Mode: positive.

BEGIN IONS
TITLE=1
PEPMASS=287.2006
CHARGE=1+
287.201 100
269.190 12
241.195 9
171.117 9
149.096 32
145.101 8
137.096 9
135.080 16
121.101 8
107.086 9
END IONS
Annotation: The ion is C19H27O2+. Eluted at 264 s.
Peaks:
287.201 = C19H27O2+ (precursor)
269.190 = C19H25O+ loss of H2O
241.195 = C18H25+ loss of CH2O2
171.117 = C13H15+
149.096 = C10H13O+
137.096 = C9H13O+
135.080 = C9H11O+
107.086 = C8H11+

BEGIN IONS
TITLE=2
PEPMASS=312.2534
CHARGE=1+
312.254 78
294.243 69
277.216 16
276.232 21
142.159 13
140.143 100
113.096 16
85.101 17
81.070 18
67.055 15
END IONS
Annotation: The ion is C18H34NO3+. Eluted at 265 s.
Peaks:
312.254 = C18H34NO3+ (precursor)
294.243 = C18H32NO2+ loss of H2O
277.216 = C18H29O2+ loss of H2O + NH3
276.232 = C18H30NO+ loss of 2 H2O
142.159 = C9H20N+
140.143 = C9H18N+
113.096 = C7H13O+
85.101 = C6H13+
81.070 = C6H9+
67.055 = C5H7+

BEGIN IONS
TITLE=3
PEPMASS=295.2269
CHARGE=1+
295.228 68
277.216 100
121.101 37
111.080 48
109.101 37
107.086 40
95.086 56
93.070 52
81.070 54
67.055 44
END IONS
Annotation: The ion is C18H31O3+. Eluted at 265 s.
Peaks:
295.228 = C18H31O3+ (precursor)
277.216 = C18H29O2+ loss of H2O
111.080 = C7H11O+
109.101 = C8H13+
107.086 = C8H11+
95.086 = C7H11+
93.070 = C7H9+
81.070 = C6H9+
67.055 = C5H7+

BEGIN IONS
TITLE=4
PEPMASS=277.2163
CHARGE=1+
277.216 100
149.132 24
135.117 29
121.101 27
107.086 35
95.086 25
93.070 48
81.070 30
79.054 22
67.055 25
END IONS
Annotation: The ion is C18H29O2+. Eluted at 265 s.
Peaks:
277.216 = C18H29O2+ (precursor)
149.132 = C11H17+
107.086 = C8H11+
95.086 = C7H11+
93.070 = C7H9+
81.070 = C6H9+
79.054 = C6H7+
67.055 = C5H7+

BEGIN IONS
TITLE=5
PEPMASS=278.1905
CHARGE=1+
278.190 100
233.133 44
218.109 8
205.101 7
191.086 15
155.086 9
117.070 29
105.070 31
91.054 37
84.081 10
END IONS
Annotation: Neutral formula C20H23N ([M+H]+); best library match Amitriptyline, SMILES N(C)(C)CCC=C1c2ccccc2CCc2ccccc21. Compound class: Dibenzocycloheptenes. Eluted at 266 s.
Peaks:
278.190 = C20H24N+ (precursor)
233.133 = C18H17+ loss of C2H7N
218.109 = C17H14+•
205.101 = C16H13+ (*C=C1c2ccccc2CCc2ccccc21)
191.086 = C15H11+ loss of C5H13N
155.086 = C12H11+
117.070 = C9H9+
105.070 = C8H9+
91.054 = C7H7+ benzyl/tropylium
84.081 = C5H10N+

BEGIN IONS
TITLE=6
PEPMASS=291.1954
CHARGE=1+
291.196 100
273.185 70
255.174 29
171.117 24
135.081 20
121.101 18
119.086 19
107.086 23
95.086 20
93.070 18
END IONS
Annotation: Level 3: related to the [M+H]+ ion of Isopetasol, CC(C)=C1CC2(C)C(=CC1=O)CCC(O)C2C, with +C3H4O (+56.0262 Da). That gives C18H26O3 ([M+H]+). Treat the relationship as a lead only. Eluted at 267 s.
Peaks:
291.196 = C18H27O3+ (precursor)
273.185 = C18H25O2+ loss of H2O
255.174 = C18H23O+ loss of 2 H2O
171.117 = C13H15+
135.081 = C9H11O+
119.086 = C9H11+
107.086 = C8H11+
95.086 = C7H11+
93.070 = C7H9+

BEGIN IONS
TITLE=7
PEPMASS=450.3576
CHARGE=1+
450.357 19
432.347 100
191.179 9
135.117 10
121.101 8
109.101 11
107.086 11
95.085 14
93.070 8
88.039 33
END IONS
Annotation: The ion is C27H48NO4+. Likely class: Steroids and steroid derivatives. Eluted at 267 s.
Peaks:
450.357 = C27H48NO4+ (precursor)
432.347 = C27H46NO3+ loss of H2O
191.179 = C14H23+
109.101 = C8H13+
107.086 = C8H11+
95.085 = C7H11+
93.070 = C7H9+

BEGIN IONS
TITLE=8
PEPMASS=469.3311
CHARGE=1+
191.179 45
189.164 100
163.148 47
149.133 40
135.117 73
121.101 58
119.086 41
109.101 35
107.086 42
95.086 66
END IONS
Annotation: The ion is C30H45O4+. Likely class: Prenol lipids. Eluted at 269 s.
Peaks:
191.179 = C14H23+
189.164 = C14H21+
163.148 = C12H19+
149.133 = C11H17+
119.086 = C9H11+
109.101 = C8H13+
107.086 = C8H11+
95.086 = C7H11+

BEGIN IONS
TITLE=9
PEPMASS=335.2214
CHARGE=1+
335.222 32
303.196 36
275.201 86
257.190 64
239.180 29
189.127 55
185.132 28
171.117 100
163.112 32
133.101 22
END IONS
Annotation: C20H31O4+; most likely C20H30O4 as [M+H]+. No structure assigned. Eluted at 269 s.
Peaks:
335.222 = C20H31O4+ (precursor)
303.196 = C19H27O3+ loss of CH4O
275.201 = C18H27O2+ loss of C2H4O2
257.190 = C18H25O+ loss of C2H6O3
239.180 = C18H23+ loss of C2H8O4
189.127 = C13H17O+
185.132 = C14H17+
171.117 = C13H15+
163.112 = C11H15O+

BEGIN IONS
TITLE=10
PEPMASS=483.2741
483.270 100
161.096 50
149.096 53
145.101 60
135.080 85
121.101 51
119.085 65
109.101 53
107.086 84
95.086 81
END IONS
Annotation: Unassigned. Eluted at 270 s.

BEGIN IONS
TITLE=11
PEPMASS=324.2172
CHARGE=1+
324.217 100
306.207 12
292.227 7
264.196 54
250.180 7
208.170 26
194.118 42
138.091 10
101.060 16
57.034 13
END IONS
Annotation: The ion is C18H30NO4+. Eluted at 272 s.
Peaks:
324.217 = C18H30NO4+ (precursor)
306.207 = C18H28NO3+ loss of H2O
264.196 = C16H26NO2+ loss of C2H4O2
250.180 = C15H24NO2+ loss of C3H6O2
208.170 = C13H22NO+
194.118 = C11H16NO2+
138.091 = C8H12NO+
101.060 = C5H9O2+
57.034 = C3H5O+

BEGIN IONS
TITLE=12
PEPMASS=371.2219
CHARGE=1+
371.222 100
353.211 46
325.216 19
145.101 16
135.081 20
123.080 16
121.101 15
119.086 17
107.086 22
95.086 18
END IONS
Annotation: The ion is C23H31O4+. Eluted at 272 s.
Peaks:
371.222 = C23H31O4+ (precursor)
353.211 = C23H29O3+ loss of H2O
325.216 = C22H29O2+ loss of CH2O2
135.081 = C9H11O+
123.080 = C8H11O+
119.086 = C9H11+
107.086 = C8H11+
95.086 = C7H11+

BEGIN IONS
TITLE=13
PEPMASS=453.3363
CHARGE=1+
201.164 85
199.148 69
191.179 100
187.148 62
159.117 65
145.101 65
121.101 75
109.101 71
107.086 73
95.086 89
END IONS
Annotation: The ion is C30H45O3+. Eluted at 272 s.
Peaks:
201.164 = C15H21+
199.148 = C15H19+
191.179 = C14H23+
187.148 = C14H19+
109.101 = C8H13+
107.086 = C8H11+
95.086 = C7H11+

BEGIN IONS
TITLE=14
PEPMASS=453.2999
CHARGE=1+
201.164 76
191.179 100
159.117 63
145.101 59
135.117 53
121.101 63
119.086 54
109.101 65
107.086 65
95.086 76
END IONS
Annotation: Tentative composition C29H41O4+. Eluted at 272 s.
Peaks:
201.164 = C15H21+
191.179 = C14H23+
119.086 = C9H11+
109.101 = C8H13+
107.086 = C8H11+
95.086 = C7H11+

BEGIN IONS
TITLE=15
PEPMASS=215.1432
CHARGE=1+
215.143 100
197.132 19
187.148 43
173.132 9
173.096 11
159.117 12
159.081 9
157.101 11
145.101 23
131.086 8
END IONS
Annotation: The ion is C15H19O+. Likely class: Prenol lipids. Eluted at 274 s.
Peaks:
215.143 = C15H19O+ (precursor)
197.132 = C15H17+ loss of H2O
187.148 = C14H19+ loss of CO
173.096 = C12H13O+ loss of C3H6
159.081 = C11H11O+ loss of C4H8
157.101 = C12H13+ loss of C3H6O
131.086 = C10H11+ loss of C5H8O

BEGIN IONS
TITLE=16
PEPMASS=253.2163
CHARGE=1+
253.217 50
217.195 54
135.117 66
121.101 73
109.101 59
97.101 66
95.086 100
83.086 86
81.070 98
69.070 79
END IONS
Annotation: The ion is C16H29O2+. Eluted at 275 s.
Peaks:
253.217 = C16H29O2+ (precursor)
217.195 = C16H25+ loss of 2 H2O
109.101 = C8H13+
97.101 = C7H13+
95.086 = C7H11+
83.086 = C6H11+
81.070 = C6H9+
69.070 = C5H9+

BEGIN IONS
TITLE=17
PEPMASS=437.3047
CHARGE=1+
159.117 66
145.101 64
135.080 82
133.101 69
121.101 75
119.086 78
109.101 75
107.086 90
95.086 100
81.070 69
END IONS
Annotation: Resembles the [M+H-H2O]+ spectrum of enoxolone (CC1(C(=O)O)CCC2(C)CCC3(C)C(=CC(=O)C4C5(C)CCC(O)C(C)(C)C5CCC43C)C2C1, m/z 453.3363); the precursor differs by -CH4. Ion formula C29H41O3+. The link is tentative. Eluted at 277 s.
Peaks:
135.080 = C9H11O+
119.086 = C9H11+
109.101 = C8H13+
107.086 = C8H11+
95.086 = C7H11+
81.070 = C6H9+

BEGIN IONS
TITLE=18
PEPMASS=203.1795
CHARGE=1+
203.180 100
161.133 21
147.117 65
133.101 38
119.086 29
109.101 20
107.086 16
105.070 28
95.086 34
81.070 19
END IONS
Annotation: The ion is C15H23+. Eluted at 280 s.
Peaks:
203.180 = C15H23+ (precursor)
119.086 = C9H11+ loss of C6H12
109.101 = C8H13+ loss of C7H10
107.086 = C8H11+ loss of C7H12
105.070 = C8H9+ loss of C7H14
95.086 = C7H11+
81.070 = C6H9+

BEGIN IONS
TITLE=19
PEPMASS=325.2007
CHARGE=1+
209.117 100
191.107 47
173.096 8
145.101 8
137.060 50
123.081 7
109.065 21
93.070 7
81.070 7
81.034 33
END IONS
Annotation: The ion is C18H29O5+. Eluted at 281 s.
Peaks:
209.117 = C12H17O3+
191.107 = C12H15O2+
173.096 = C12H13O+
137.060 = C8H9O2+
123.081 = C8H11O+
109.065 = C7H9O+
93.070 = C7H9+
81.070 = C6H9+
81.034 = C5H5O+

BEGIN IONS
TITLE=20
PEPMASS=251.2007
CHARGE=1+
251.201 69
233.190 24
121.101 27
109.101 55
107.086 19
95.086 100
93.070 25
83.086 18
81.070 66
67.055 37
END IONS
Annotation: The ion is C16H27O2+. Likely class: Fatty Acyls. Eluted at 282 s.
Peaks:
251.201 = C16H27O2+ (precursor)
233.190 = C16H25O+ loss of H2O
109.101 = C8H13+
107.086 = C8H11+
95.086 = C7H11+
93.070 = C7H9+
83.086 = C6H11+
81.070 = C6H9+
67.055 = C5H7+

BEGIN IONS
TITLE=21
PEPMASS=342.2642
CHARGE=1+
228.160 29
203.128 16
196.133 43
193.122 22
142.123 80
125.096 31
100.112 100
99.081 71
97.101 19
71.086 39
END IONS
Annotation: Tentative composition C19H36NO4+. Eluted at 283 s.
Peaks:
228.160 = C12H22NO3+
203.128 = C10H19O4+
196.133 = C11H18NO2+
142.123 = C8H16NO+
125.096 = C8H13O+
100.112 = C6H14N+
99.081 = C6H11O+
97.101 = C7H13+
71.086 = C5H11+

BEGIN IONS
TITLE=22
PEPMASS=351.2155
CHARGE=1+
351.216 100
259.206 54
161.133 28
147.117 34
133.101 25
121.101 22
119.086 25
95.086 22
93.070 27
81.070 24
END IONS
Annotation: The ion is C20H31O5+. Eluted at 284 s.
Peaks:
351.216 = C20H31O5+ (precursor)
259.206 = C18H27O+ loss of C2H4O4
119.086 = C9H11+
95.086 = C7H11+
93.070 = C7H9+
81.070 = C6H9+

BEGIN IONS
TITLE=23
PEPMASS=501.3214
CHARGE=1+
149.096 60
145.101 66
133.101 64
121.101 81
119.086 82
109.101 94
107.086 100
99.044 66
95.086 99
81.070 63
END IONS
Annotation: The ion is C30H45O6+. Eluted at 285 s.
Peaks:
149.096 = C10H13O+
119.086 = C9H11+
109.101 = C8H13+
107.086 = C8H11+
99.044 = C5H7O2+
95.086 = C7H11+
81.070 = C6H9+

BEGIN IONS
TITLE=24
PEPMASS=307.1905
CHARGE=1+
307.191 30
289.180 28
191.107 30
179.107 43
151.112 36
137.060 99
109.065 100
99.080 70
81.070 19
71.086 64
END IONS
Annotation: The ion is C18H27O4+. Eluted at 286 s.
Peaks:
307.191 = C18H27O4+ (precursor)
289.180 = C18H25O3+ loss of H2O
191.107 = C12H15O2+
179.107 = C11H15O2+
151.112 = C10H15O+
137.060 = C8H9O2+
109.065 = C7H9O+
99.080 = C6H11O+
81.070 = C6H9+
71.086 = C5H11+

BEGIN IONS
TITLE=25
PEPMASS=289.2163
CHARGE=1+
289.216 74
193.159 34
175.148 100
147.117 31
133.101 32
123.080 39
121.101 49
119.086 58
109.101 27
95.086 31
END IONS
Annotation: The ion is C19H29O2+. Eluted at 288 s.
Peaks:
289.216 = C19H29O2+ (precursor)
193.159 = C13H21O+ loss of C6H8O
175.148 = C13H19+
123.080 = C8H11O+
119.086 = C9H11+
109.101 = C8H13+
95.086 = C7H11+

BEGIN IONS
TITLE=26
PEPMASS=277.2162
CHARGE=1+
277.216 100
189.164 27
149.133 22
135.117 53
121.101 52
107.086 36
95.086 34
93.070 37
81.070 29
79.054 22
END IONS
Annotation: The ion is C18H29O2+. Eluted at 289 s.
Peaks:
277.216 = C18H29O2+ (precursor)
189.164 = C14H21+ loss of C4H8O2
149.133 = C11H17+
107.086 = C8H11+
95.086 = C7H11+
93.070 = C7H9+
81.070 = C6H9+
79.054 = C6H7+

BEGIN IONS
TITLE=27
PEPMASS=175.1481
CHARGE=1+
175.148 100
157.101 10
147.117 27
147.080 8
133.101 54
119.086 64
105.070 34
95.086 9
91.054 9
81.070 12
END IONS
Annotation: The ion is C13H19+. Eluted at 289 s.
Peaks:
175.148 = C13H19+ (precursor)
119.086 = C9H11+ loss of C4H8
105.070 = C8H9+ loss of C5H10
95.086 = C7H11+ loss of C6H8
91.054 = C7H7+ loss of C6H12
81.070 = C6H9+ loss of C7H10
Ranked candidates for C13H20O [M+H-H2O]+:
2,5,5-trimethyl-1,3,6,7-tetrahydronaphthalen-2-ol, CC1(O)CC=C2C(=CCCC2(C)C)C1, p=0.12
CC1=CC2=CC(O)CC(C)(C)C2CC1 (in silico), p=0.03
something else, p=0.85

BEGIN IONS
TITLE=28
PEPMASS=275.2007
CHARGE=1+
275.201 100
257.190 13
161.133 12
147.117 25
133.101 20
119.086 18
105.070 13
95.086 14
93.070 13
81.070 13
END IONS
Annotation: The ion is C18H27O2+. Eluted at 291 s.
Peaks:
275.201 = C18H27O2+ (precursor)
257.190 = C18H25O+ loss of H2O
119.086 = C9H11+
105.070 = C8H9+
95.086 = C7H11+
93.070 = C7H9+
81.070 = C6H9+

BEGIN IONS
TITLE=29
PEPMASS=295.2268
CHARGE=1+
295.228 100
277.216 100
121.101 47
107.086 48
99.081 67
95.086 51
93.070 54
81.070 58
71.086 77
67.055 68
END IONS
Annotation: The ion is C18H31O3+. Eluted at 291 s.
Peaks:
295.228 = C18H31O3+ (precursor)
277.216 = C18H29O2+ loss of H2O
107.086 = C8H11+
99.081 = C6H11O+
95.086 = C7H11+
93.070 = C7H9+
81.070 = C6H9+
71.086 = C5H11+
67.055 = C5H7+

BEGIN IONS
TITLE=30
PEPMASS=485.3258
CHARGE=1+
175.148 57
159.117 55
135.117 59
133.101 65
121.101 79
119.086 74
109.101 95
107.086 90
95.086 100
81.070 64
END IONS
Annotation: The ion is C30H45O5+. Likely class: Prenol lipids. Eluted at 292 s.
Peaks:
175.148 = C13H19+
119.086 = C9H11+
109.101 = C8H13+
107.086 = C8H11+
95.086 = C7H11+
81.070 = C6H9+

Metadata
Source given for the study: environmental samples
Instrument: Q Exactive
Method: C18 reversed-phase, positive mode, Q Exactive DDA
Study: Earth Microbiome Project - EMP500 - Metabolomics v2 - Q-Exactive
